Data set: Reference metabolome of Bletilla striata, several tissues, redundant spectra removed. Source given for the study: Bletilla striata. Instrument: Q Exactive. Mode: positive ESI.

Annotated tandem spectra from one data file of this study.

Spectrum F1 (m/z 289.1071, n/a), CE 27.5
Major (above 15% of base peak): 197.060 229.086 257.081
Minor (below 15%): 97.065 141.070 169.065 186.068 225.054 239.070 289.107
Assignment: C16H17O5+; most likely C16H16O5 as [M+H]+. No structure assigned. (p = 0.84).
Peak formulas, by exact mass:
141.070 C11H9+ (loss of C5H8O5)
169.065 C12H9O+ (loss of C4H8O4)
197.060 C13H9O2+ (loss of C3H8O3)
229.086 C14H13O3+ (loss of C2H4O2)
257.081 C15H13O4+ (loss of CH4O)
289.107 precursor
Candidates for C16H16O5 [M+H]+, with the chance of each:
COC(=O)C1=CC(C(=O)OC)C2COc3ccccc3C12 (0.28)
C=C1C(c2ccoc2)C2CC1(C(=O)OC)C(=O)C=C2OC (0.05)
COC(=O)C1C2CC(=O)C(c3ccccc32)C1C(=O)OC (0.04)
COC(=O)C1=C(C(=O)OC)C2(c3ccccc3)CCC1O2 (0.03)
none of these (0.60)

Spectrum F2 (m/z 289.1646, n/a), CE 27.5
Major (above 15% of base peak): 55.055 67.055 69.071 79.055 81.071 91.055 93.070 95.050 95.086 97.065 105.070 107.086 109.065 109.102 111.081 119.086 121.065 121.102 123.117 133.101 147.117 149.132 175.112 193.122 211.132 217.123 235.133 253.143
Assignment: C14H25O6+; most likely C14H24O6 as [M+H]+. No structure assigned. (p = 0.93).
Peak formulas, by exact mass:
55.055 C4H7+
67.055 C5H7+
69.071 C5H9+
79.055 C6H7+
81.071 C6H9+
91.055 C7H7+ (loss of C7H18O6)
93.070 C7H9+ (loss of C7H16O6)
95.050 C6H7O+ (loss of C8H18O5)
95.086 C7H11+ (loss of C7H14O6)
97.065 C6H9O+ (loss of C8H16O5)
105.070 C8H9+ (loss of C6H16O6)
107.086 C8H11+ (loss of C6H14O6)
109.065 C7H9O+ (loss of C7H16O5)
109.102 C8H13+ (loss of C6H12O6)
111.081 C7H11O+ (loss of C7H14O5)
119.086 C9H11+ (loss of C5H14O6)
121.065 C8H9O+ (loss of C6H16O5)
121.102 C9H13+ (loss of C5H12O6)
123.117 C9H15+ (loss of C5H10O6)
133.101 C10H13+ (loss of C4H12O6)
147.117 C11H15+ (loss of C3H10O6)
149.132 C11H17+ (loss of C3H8O6)
175.112 C12H15O+ (loss of C2H10O5)
193.122 C12H17O2+ (loss of C2H8O4)
217.123 C14H17O2+ (loss of H8O4)
235.133 C14H19O3+ (loss of 3 H2O)
Candidates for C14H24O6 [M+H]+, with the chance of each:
3,10-dihydroxy-4,9-dimethyldodec-6-enedioic acid, CC(CC=CCC(C)C(O)CC(=O)O)C(O)CC(=O)O (0.38)
none of these (0.62)

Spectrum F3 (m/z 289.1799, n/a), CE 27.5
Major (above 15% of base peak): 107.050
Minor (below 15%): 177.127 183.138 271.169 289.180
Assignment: Composition C18H25O3+; not identified further. (p = 0.99).
Peak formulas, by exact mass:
107.050 C7H7O+ (loss of C11H18O2)
289.180 precursor

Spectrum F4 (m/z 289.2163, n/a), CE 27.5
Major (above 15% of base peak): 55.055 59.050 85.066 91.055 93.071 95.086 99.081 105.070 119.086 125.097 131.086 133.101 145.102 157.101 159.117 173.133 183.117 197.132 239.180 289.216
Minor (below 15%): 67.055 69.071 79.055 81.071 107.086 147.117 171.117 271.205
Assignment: Composition C19H29O2+; not identified further. (p = 1.00).
Peak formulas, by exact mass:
55.055 C4H7+
59.050 C3H7O+
67.055 C5H7+
69.071 C5H9+
79.055 C6H7+
81.071 C6H9+
85.066 C5H9O+
91.055 C7H7+ (loss of C12H22O2)
93.071 C7H9+ (loss of C12H20O2)
95.086 C7H11+ (loss of C12H18O2)
99.081 C6H11O+ (loss of C13H18O)
105.070 C8H9+ (loss of C11H20O2)
107.086 C8H11+ (loss of C11H18O2)
119.086 C9H11+ (loss of C10H18O2)
125.097 C8H13O+ (loss of C11H16O)
131.086 C10H11+ (loss of C9H18O2)
133.101 C10H13+ (loss of C9H16O2)
145.102 C11H13+ (loss of C8H16O2)
147.117 C11H15+ (loss of C8H14O2)
157.101 C12H13+ (loss of C7H16O2)
159.117 C12H15+ (loss of C7H14O2)
171.117 C13H15+ (loss of C6H14O2)
173.133 C13H17+ (loss of C6H12O2)
239.180 C18H23+ (loss of CH6O2)
289.216 precursor

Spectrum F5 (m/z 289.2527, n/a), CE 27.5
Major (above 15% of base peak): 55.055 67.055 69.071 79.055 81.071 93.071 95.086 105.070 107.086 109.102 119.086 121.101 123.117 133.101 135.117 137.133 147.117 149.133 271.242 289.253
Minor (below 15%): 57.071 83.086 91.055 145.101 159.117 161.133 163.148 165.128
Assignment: Composition C20H33O+; not identified further. (p = 1.00).
Peak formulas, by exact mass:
55.055 C4H7+
57.071 C4H9+
67.055 C5H7+
69.071 C5H9+
79.055 C6H7+
81.071 C6H9+
83.086 C6H11+
91.055 C7H7+ (loss of C13H26O)
93.071 C7H9+ (loss of C13H24O)
95.086 C7H11+ (loss of C13H22O)
105.070 C8H9+ (loss of C12H24O)
107.086 C8H11+ (loss of C12H22O)
109.102 C8H13+ (loss of C12H20O)
119.086 C9H11+ (loss of C11H22O)
121.101 C9H13+ (loss of C11H20O)
123.117 C9H15+ (loss of C11H18O)
133.101 C10H13+ (loss of C10H20O)
135.117 C10H15+ (loss of C10H18O)
137.133 C10H17+ (loss of C10H16O)
145.101 C11H13+ (loss of C9H20O)
147.117 C11H15+ (loss of C9H18O)
149.133 C11H17+ (loss of C9H16O)
159.117 C12H15+ (loss of C8H18O)
161.133 C12H17+ (loss of C8H16O)
163.148 C12H19+ (loss of C8H14O)
165.128 C11H17O+ (loss of C9H16)
271.242 C20H31+ (loss of H2O)
289.253 precursor

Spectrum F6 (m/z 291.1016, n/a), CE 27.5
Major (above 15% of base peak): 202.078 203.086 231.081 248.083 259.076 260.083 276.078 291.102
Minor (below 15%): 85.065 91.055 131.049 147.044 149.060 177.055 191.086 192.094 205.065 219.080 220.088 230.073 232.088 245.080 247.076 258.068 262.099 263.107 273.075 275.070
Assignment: Composition C19H15O3+; not identified further. (p = 1.00).
Peak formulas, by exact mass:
91.055 C7H7+
131.049 C9H7O+ (loss of C10H8O2)
147.044 C9H7O2+ (loss of C10H8O)
149.060 C9H9O2+ (loss of C10H6O)
177.055 C10H9O3+ (loss of C9H6)
191.086 C15H11+ (loss of C4H4O3)
202.078 C16H10+•
203.086 C16H11+ (loss of C3H4O3)
205.065 C15H9O+ (loss of C4H6O2)
219.080 C16H11O+ (loss of C3H4O2)
220.088 C16H12O+•
230.073 C17H10O+•
231.081 C17H11O+ (loss of C2H4O2)
232.088 C17H12O+•
247.076 C17H11O2+ (loss of C2H4O)
248.083 C17H12O2+•
259.076 C18H11O2+ (loss of CH4O)
260.083 C18H12O2+•
263.107 C18H15O2+ (loss of CO)
276.078 C18H12O3+•
291.102 precursor

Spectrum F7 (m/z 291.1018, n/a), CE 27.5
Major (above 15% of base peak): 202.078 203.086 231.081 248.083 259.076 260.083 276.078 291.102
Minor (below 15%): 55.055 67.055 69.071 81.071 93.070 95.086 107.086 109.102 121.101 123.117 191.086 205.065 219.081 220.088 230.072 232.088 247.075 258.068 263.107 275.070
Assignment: Composition C19H15O3+; not identified further. (p = 1.00).
Peak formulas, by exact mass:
55.055 C4H7+
67.055 C5H7+
93.070 C7H9+ (loss of C12H6O3)
191.086 C15H11+ (loss of C4H4O3)
202.078 C16H10+•
203.086 C16H11+ (loss of C3H4O3)
205.065 C15H9O+ (loss of C4H6O2)
219.081 C16H11O+ (loss of C3H4O2)
220.088 C16H12O+•
231.081 C17H11O+ (loss of C2H4O2)
232.088 C17H12O+•
247.075 C17H11O2+ (loss of C2H4O)
248.083 C17H12O2+•
259.076 C18H11O2+ (loss of CH4O)
260.083 C18H12O2+•
263.107 C18H15O2+ (loss of CO)
275.070 C18H11O3+ (loss of CH4)
276.078 C18H12O3+•
291.102 precursor

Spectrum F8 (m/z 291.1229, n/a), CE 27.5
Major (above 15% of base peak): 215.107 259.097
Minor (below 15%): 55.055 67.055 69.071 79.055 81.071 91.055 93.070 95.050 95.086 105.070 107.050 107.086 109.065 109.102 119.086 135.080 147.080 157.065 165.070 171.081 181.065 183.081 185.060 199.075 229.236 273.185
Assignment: C16H19O5+; most likely C16H18O5 as [M+H]+. No structure assigned. (p = 0.91).
Peak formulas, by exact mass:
55.055 C4H7+
67.055 C5H7+
69.071 C5H9+
79.055 C6H7+
81.071 C6H9+
91.055 C7H7+
93.070 C7H9+ (loss of C9H10O5)
95.050 C6H7O+ (loss of C10H12O4)
95.086 C7H11+ (loss of C9H8O5)
105.070 C8H9+ (loss of C8H10O5)
107.050 C7H7O+ (loss of C9H12O4)
107.086 C8H11+ (loss of C8H8O5)
109.065 C7H9O+ (loss of C9H10O4)
109.102 C8H13+ (loss of C8H6O5)
119.086 C9H11+ (loss of C7H8O5)
135.080 C9H11O+ (loss of C7H8O4)
147.080 C10H11O+ (loss of C6H8O4)
157.065 C11H9O+ (loss of C5H10O4)
165.070 C13H9+ (loss of C3H10O5)
171.081 C12H11O+ (loss of C4H8O4)
181.065 C13H9O+ (loss of C3H10O4)
183.081 C13H11O+ (loss of C3H8O4)
185.060 C12H9O2+ (loss of C4H10O3)
199.075 C13H11O2+ (loss of C3H8O3)
215.107 C14H15O2+ (loss of C2H4O3)
259.097 C15H15O4+ (loss of CH4O)

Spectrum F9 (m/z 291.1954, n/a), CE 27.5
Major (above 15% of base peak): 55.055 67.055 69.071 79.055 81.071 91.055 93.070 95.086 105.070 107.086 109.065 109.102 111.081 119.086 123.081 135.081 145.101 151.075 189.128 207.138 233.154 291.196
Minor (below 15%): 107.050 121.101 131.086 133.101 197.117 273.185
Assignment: Composition C18H27O3+; not identified further. (p = 0.99).
Peak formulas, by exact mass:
55.055 C4H7+
67.055 C5H7+
69.071 C5H9+
79.055 C6H7+
81.071 C6H9+
91.055 C7H7+
93.070 C7H9+ (loss of C11H18O3)
95.086 C7H11+ (loss of C11H16O3)
105.070 C8H9+ (loss of C10H18O3)
107.050 C7H7O+ (loss of C11H20O2)
107.086 C8H11+ (loss of C10H16O3)
109.065 C7H9O+ (loss of C11H18O2)
109.102 C8H13+ (loss of C10H14O3)
111.081 C7H11O+ (loss of C11H16O2)
119.086 C9H11+ (loss of C9H16O3)
121.101 C9H13+ (loss of C9H14O3)
123.081 C8H11O+ (loss of C10H16O2)
131.086 C10H11+ (loss of C8H16O3)
133.101 C10H13+ (loss of C8H14O3)
135.081 C9H11O+ (loss of C9H16O2)
145.101 C11H13+ (loss of C7H14O3)
151.075 C9H11O2+ (loss of C9H16O)
189.128 C13H17O+ (loss of C5H10O2)
197.117 C11H17O3+ (loss of C7H10)
207.138 C13H19O2+ (loss of C5H8O)
233.154 C15H21O2+ (loss of C3H6O)
273.185 C18H25O2+ (loss of H2O)
291.196 precursor

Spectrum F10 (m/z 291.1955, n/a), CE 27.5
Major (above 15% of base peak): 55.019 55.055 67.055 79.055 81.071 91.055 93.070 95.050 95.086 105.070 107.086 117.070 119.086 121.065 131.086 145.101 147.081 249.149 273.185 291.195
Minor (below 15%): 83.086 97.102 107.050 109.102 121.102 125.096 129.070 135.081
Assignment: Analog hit: FA 18:3;O2 | [M+H-H2O]+ | delta -2.0157 | -H2. That gives C18H27O3+. The formula is firmer than the structure.
Peak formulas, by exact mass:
55.019 C3H3O+
55.055 C4H7+
67.055 C5H7+
79.055 C6H7+
81.071 C6H9+
83.086 C6H11+
91.055 C7H7+
93.070 C7H9+ (loss of C11H18O3)
95.050 C6H7O+ (loss of C12H20O2)
95.086 C7H11+ (loss of C11H16O3)
97.102 C7H13+ (loss of C11H14O3)
105.070 C8H9+ (loss of C10H18O3)
107.050 C7H7O+ (loss of C11H20O2)
107.086 C8H11+ (loss of C10H16O3)
109.102 C8H13+ (loss of C10H14O3)
117.070 C9H9+ (loss of C9H18O3)
119.086 C9H11+ (loss of C9H16O3)
121.065 C8H9O+ (loss of C10H18O2)
121.102 C9H13+ (loss of C9H14O3)
125.096 C8H13O+ (loss of C10H14O2)
129.070 C10H9+ (loss of C8H18O3)
131.086 C10H11+ (loss of C8H16O3)
135.081 C9H11O+ (loss of C9H16O2)
145.101 C11H13+ (loss of C7H14O3)
147.081 C10H11O+ (loss of C8H16O2)
273.185 C18H25O2+ (loss of H2O)
291.195 precursor

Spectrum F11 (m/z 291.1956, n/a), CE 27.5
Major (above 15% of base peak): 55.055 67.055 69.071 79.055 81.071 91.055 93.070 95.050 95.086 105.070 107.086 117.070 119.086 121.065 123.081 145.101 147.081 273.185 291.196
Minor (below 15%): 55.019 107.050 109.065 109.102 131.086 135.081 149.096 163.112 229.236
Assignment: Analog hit: FA 18:3;O2 | [M+H-H2O]+ | delta -2.0157 | -H2. Ion formula C18H27O3+. The formula is firmer than the structure.
Peak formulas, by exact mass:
55.019 C3H3O+
55.055 C4H7+
67.055 C5H7+
69.071 C5H9+
79.055 C6H7+
81.071 C6H9+
91.055 C7H7+
93.070 C7H9+ (loss of C11H18O3)
95.050 C6H7O+ (loss of C12H20O2)
95.086 C7H11+ (loss of C11H16O3)
105.070 C8H9+ (loss of C10H18O3)
107.050 C7H7O+ (loss of C11H20O2)
107.086 C8H11+ (loss of C10H16O3)
109.065 C7H9O+ (loss of C11H18O2)
109.102 C8H13+ (loss of C10H14O3)
117.070 C9H9+ (loss of C9H18O3)
119.086 C9H11+ (loss of C9H16O3)
121.065 C8H9O+ (loss of C10H18O2)
123.081 C8H11O+ (loss of C10H16O2)
131.086 C10H11+ (loss of C8H16O3)
135.081 C9H11O+ (loss of C9H16O2)
145.101 C11H13+ (loss of C7H14O3)
147.081 C10H11O+ (loss of C8H16O2)
149.096 C10H13O+ (loss of C8H14O2)
163.112 C11H15O+ (loss of C7H12O2)
273.185 C18H25O2+ (loss of H2O)
291.196 precursor

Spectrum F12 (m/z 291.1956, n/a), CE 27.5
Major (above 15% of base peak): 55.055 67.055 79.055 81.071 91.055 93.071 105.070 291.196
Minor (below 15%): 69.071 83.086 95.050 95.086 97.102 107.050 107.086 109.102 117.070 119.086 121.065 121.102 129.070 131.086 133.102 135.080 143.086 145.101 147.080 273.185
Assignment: Composition C18H27O3+; not identified further. (p = 1.00).
Peak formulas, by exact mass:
55.055 C4H7+
67.055 C5H7+
69.071 C5H9+
79.055 C6H7+
81.071 C6H9+
83.086 C6H11+
91.055 C7H7+
93.071 C7H9+ (loss of C11H18O3)
95.050 C6H7O+ (loss of C12H20O2)
95.086 C7H11+ (loss of C11H16O3)
97.102 C7H13+ (loss of C11H14O3)
105.070 C8H9+ (loss of C10H18O3)
107.050 C7H7O+ (loss of C11H20O2)
107.086 C8H11+ (loss of C10H16O3)
109.102 C8H13+ (loss of C10H14O3)
117.070 C9H9+ (loss of C9H18O3)
119.086 C9H11+ (loss of C9H16O3)
121.065 C8H9O+ (loss of C10H18O2)
121.102 C9H13+ (loss of C9H14O3)
129.070 C10H9+ (loss of C8H18O3)
131.086 C10H11+ (loss of C8H16O3)
133.102 C10H13+ (loss of C8H14O3)
135.080 C9H11O+ (loss of C9H16O2)
143.086 C11H11+ (loss of C7H16O3)
145.101 C11H13+ (loss of C7H14O3)
147.080 C10H11O+ (loss of C8H16O2)
291.196 precursor

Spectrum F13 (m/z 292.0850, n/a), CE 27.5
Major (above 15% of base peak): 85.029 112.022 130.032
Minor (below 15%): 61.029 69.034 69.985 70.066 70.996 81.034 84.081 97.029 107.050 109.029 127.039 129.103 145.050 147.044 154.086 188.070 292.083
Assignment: C11H18NO6S+; most likely C11H17NO6S as [M+H]+. No structure assigned. (p = 0.97).
Peak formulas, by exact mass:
69.034 C4H5O+
70.066 C4H8N+
70.996 C3H3S+
84.081 C5H10N+
85.029 C4H5O2+
97.029 C5H5O2+ (loss of C6H13NO4S)
112.022 C5H6NS+ (loss of C6H12O6)
130.032 C5H8NOS+ (loss of C6H10O5)
292.083 precursor
Candidates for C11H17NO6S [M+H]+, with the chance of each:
Cc1nc(COC2OC(CO)C(O)C(O)C2O)cs1 (in silico) (0.14)
none of these (0.86)

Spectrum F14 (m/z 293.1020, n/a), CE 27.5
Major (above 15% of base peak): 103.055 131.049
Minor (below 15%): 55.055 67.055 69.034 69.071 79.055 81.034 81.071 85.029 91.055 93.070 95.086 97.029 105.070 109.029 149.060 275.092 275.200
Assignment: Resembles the [M+H-H2O]+ spectrum of Glucopyranose, 1-O-[(2E)-3-(2-hydroxyphenyl)-1-oxo-2-propen-1-yl]- (O=C(C=Cc1ccccc1O)OC1OC(CO)C(O)C(O)C1O, m/z 309.0969); the precursor differs by -O. Ion formula C15H17O6+. The link is tentative.
Peak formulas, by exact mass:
69.034 C4H5O+
81.034 C5H5O+
85.029 C4H5O2+
91.055 C7H7+
103.055 C8H7+ (loss of C7H10O6)
109.029 C6H5O2+ (loss of C9H12O4)
131.049 C9H7O+ (loss of C6H10O5)
149.060 C9H9O2+ (loss of C6H8O4)
275.092 C15H15O5+ (loss of H2O)

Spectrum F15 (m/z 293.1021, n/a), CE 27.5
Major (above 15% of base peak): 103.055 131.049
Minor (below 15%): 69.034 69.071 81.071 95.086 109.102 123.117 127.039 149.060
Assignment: Composition C15H17O6+; not identified further. (p = 1.00).
Peak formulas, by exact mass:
103.055 C8H7+ (loss of C7H10O6)
131.049 C9H7O+ (loss of C6H10O5)
Candidates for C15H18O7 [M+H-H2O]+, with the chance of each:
1-O-trans-cinnamoyl-beta-D-glucopyranose, O=C(C=Cc1ccccc1)OC1OC(CO)C(O)C(O)C1O (0.07)
t-Cinnamoyl glucose, O=C(C=Cc1ccccc1)OCC1OC(O)C(O)C(O)C1O (0.07)
none of these (0.86)

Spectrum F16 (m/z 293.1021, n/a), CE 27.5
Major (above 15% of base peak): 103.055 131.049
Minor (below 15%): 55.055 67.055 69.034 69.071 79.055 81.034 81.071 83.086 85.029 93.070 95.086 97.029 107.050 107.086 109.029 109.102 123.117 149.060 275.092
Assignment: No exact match. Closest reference: Glucopyranose, 1-O-[(2E)-3-(2-hydroxyphenyl)-1-oxo-2-propen-1-yl]-, O=C(C=Cc1ccccc1O)OC1OC(CO)C(O)C(O)C1O ([M+H-H2O]+ 309.0969), shifted by -15.9949 (-O). That gives C15H17O6+. Treat the relationship as a lead only.
Peak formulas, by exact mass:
69.034 C4H5O+
81.034 C5H5O+
85.029 C4H5O2+
103.055 C8H7+ (loss of C7H10O6)
109.029 C6H5O2+ (loss of C9H12O4)
131.049 C9H7O+ (loss of C6H10O5)
149.060 C9H9O2+ (loss of C6H8O4)
275.092 C15H15O5+ (loss of H2O)

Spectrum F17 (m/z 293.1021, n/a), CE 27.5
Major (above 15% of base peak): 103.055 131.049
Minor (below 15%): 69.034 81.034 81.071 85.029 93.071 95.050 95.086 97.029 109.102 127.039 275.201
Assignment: Composition C15H17O6+; not identified further. (p = 1.00).
Peak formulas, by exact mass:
69.034 C4H5O+
85.029 C4H5O2+
97.029 C5H5O2+ (loss of C10H12O4)
103.055 C8H7+ (loss of C7H10O6)
131.049 C9H7O+ (loss of C6H10O5)

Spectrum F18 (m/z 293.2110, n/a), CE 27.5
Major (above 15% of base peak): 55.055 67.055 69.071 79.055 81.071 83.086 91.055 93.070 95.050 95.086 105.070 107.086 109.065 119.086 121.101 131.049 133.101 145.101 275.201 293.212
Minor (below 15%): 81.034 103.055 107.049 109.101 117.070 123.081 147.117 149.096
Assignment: Composition C18H29O3+; not identified further. (p = 1.00).
Peak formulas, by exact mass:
55.055 C4H7+
67.055 C5H7+
69.071 C5H9+
79.055 C6H7+
81.034 C5H5O+
81.071 C6H9+
83.086 C6H11+
91.055 C7H7+
93.070 C7H9+
95.050 C6H7O+ (loss of C12H22O2)
95.086 C7H11+ (loss of C11H18O3)
103.055 C8H7+ (loss of C10H22O3)
105.070 C8H9+ (loss of C10H20O3)
107.049 C7H7O+ (loss of C11H22O2)
107.086 C8H11+ (loss of C10H18O3)
109.065 C7H9O+ (loss of C11H20O2)
109.101 C8H13+ (loss of C10H16O3)
117.070 C9H9+ (loss of C9H20O3)
119.086 C9H11+ (loss of C9H18O3)
121.101 C9H13+ (loss of C9H16O3)
123.081 C8H11O+ (loss of C10H18O2)
131.049 C9H7O+ (loss of C9H22O2)
133.101 C10H13+ (loss of C8H16O3)
145.101 C11H13+ (loss of C7H16O3)
147.117 C11H15+ (loss of C7H14O3)
149.096 C10H13O+ (loss of C8H16O2)
275.201 C18H27O2+ (loss of H2O)
293.212 precursor

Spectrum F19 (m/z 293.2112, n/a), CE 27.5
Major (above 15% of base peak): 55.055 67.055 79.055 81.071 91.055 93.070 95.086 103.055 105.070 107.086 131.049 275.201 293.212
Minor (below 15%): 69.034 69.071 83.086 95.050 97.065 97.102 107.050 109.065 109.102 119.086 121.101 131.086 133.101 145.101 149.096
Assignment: Composition C18H29O3+; not identified further. (p = 1.00).
Peak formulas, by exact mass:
55.055 C4H7+
67.055 C5H7+
69.034 C4H5O+
69.071 C5H9+
79.055 C6H7+
81.071 C6H9+
83.086 C6H11+
91.055 C7H7+
93.070 C7H9+
95.050 C6H7O+ (loss of C12H22O2)
95.086 C7H11+ (loss of C11H18O3)
97.065 C6H9O+ (loss of C12H20O2)
97.102 C7H13+ (loss of C11H16O3)
103.055 C8H7+ (loss of C10H22O3)
105.070 C8H9+ (loss of C10H20O3)
107.050 C7H7O+ (loss of C11H22O2)
107.086 C8H11+ (loss of C10H18O3)
109.065 C7H9O+ (loss of C11H20O2)
109.102 C8H13+ (loss of C10H16O3)
119.086 C9H11+ (loss of C9H18O3)
121.101 C9H13+ (loss of C9H16O3)
131.049 C9H7O+ (loss of C9H22O2)
131.086 C10H11+ (loss of C8H18O3)
133.101 C10H13+ (loss of C8H16O3)
145.101 C11H13+ (loss of C7H16O3)
149.096 C10H13O+ (loss of C8H16O2)
275.201 C18H27O2+ (loss of H2O)
293.212 precursor

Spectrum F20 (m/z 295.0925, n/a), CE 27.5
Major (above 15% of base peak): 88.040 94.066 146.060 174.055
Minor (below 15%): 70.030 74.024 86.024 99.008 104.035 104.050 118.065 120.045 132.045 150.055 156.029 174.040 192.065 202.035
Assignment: Level 3: related to the [M+H]+ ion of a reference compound, CC(=O)NC(CC(=O)c1ccccc1N)C(=O)O, with +CO2 (+43.9898 Da). So [M+H]+ of C13H14N2O6. Likely change: a carboxyl group added.
Peak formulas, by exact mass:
70.030 C3H4NO+
74.024 C2H4NO2+
88.040 C3H6NO2+
94.066 C6H8N+
99.008 C4H3O3+ (loss of C9H12N2O3)
104.035 C3H6NO3+ (loss of C10H9NO3)
104.050 C7H6N+ (loss of C6H9NO6)
120.045 C7H6NO+ (loss of C6H9NO5)
132.045 C8H6NO+ (loss of C5H9NO5)
146.060 C9H8NO+ (loss of C4H7NO5)
150.055 C8H8NO2+ (loss of C5H7NO4)
174.040 C6H8NO5+ (loss of C7H7NO)
174.055 C10H8NO2+ (loss of C3H7NO4)
192.065 C10H10NO3+ (loss of C3H5NO3)
202.035 C7H8NO6+ (loss of C6H7N)

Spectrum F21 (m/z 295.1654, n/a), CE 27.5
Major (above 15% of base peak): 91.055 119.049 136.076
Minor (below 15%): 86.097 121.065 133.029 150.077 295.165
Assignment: [M+H]+ of C15H22N2O4: H-Tyr-Leu-OH, CC(C)CC(NC(=O)C(N)Cc1ccc(O)cc1)C(=O)O, or an isomer much like it. (p = 0.94).
Peak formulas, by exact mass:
86.097 C5H12N+
91.055 C7H7+
119.049 C8H7O+ (loss of C7H16N2O3)
136.076 C8H10NO+ (loss of C7H13NO3)
295.165 precursor
Candidates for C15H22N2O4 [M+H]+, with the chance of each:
H-Tyr-Leu-OH, CC(C)CC(NC(=O)C(N)Cc1ccc(O)cc1)C(=O)O (0.40)
H-Tyr-Ile-OH, CCC(C)C(NC(=O)C(N)Cc1ccc(O)cc1)C(=O)O (0.09)
none of these (0.51)

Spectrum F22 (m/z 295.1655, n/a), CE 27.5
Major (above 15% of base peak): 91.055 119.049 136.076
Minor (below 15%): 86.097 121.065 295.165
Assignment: [M+H]+ of C15H22N2O4: H-Tyr-Leu-OH, CC(C)CC(NC(=O)C(N)Cc1ccc(O)cc1)C(=O)O, or an isomer much like it. (p = 0.95).
Peak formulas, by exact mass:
86.097 C5H12N+
91.055 C7H7+
119.049 C8H7O+ (loss of C7H16N2O3)
136.076 C8H10NO+ (loss of C7H13NO3)
295.165 precursor
Candidates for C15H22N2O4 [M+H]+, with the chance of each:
H-Tyr-Leu-OH, CC(C)CC(NC(=O)C(N)Cc1ccc(O)cc1)C(=O)O (0.40)
H-Tyr-Ile-OH, CCC(C)C(NC(=O)C(N)Cc1ccc(O)cc1)C(=O)O (0.09)
none of these (0.51)
